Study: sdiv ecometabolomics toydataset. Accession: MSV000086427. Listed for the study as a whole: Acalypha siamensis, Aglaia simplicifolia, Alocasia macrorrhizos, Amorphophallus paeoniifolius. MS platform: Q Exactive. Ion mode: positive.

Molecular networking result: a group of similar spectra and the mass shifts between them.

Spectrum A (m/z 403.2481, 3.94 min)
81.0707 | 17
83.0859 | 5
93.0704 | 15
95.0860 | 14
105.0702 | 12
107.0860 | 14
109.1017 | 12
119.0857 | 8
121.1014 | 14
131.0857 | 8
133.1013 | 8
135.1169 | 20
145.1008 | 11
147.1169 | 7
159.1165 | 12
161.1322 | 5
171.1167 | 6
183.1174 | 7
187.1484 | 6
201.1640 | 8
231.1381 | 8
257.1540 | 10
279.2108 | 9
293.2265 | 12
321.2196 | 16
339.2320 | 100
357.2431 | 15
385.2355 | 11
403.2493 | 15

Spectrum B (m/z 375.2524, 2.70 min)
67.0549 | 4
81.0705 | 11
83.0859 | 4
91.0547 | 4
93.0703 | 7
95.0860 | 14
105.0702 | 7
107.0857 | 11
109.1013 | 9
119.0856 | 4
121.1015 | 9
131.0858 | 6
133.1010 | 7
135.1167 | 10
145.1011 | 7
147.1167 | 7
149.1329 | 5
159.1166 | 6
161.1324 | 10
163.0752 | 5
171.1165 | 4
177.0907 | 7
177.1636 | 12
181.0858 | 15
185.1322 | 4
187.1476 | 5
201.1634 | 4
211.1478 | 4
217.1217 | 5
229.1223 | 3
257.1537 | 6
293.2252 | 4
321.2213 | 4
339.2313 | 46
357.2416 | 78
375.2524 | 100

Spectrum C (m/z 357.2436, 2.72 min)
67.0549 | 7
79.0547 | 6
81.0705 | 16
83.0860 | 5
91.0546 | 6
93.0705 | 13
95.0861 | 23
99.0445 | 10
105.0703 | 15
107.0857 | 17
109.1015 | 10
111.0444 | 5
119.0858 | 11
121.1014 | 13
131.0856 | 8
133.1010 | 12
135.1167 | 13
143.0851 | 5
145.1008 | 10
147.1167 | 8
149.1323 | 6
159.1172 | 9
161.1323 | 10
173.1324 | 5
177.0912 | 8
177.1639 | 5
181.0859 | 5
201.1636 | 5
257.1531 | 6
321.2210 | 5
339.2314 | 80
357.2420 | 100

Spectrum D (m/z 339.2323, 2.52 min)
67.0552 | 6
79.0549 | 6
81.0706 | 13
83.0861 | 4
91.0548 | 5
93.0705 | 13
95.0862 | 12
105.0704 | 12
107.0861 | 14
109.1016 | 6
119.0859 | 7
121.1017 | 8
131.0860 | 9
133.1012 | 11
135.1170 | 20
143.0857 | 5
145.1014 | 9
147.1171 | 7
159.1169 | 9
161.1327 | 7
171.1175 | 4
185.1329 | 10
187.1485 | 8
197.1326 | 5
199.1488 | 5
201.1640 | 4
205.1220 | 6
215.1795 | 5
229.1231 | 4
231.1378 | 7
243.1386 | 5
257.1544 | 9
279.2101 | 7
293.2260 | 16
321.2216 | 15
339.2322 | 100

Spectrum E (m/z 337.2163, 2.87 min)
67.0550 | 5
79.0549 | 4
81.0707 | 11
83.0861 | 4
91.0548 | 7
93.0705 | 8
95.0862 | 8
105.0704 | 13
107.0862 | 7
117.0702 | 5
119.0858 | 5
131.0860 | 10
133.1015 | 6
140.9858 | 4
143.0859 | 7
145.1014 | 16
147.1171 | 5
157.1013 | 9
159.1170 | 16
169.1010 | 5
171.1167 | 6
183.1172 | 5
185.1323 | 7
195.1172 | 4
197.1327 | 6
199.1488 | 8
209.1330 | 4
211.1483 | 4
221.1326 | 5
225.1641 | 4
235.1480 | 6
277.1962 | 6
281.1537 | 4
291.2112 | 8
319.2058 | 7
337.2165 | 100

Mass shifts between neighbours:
C to B: +18.0088, +H2O
C to A: +46.0045, +CH2O2
D to C: +18.0114, +H2O
E to D: +2.0159, +H2

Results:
B: Peaks explained: 357.2416 C23H33O3+, 339.2313 C23H31O2+, 107.0857 C8H11+, 95.0860 C7H11+. C23H34O4, [M+H]+: Digitoxigenin or an isomer (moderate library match). C12(O)CCC(C3=CC(=O)OC3)C1(C)CCC1C2CCC2CC(O)CCC21C. Compound class: Lipids and lipid-like molecules > Steroids and steroid derivatives.
C: Best ion formula, uncertain: C23H33O3+. Possibly formed in the source.
A: Fragments: 339.2320 C23H31O2+, 81.0707 C6H9+. Ion formula C24H35O5+; adduct and structure open.
D: Main product ions: 321.2216 C23H29O+, 293.2260 C22H29+. Ion formula C23H31O2+; adduct and structure open. Class: Steroids and steroid derivatives.
E: Ion formula C23H29O2+; adduct and structure open.
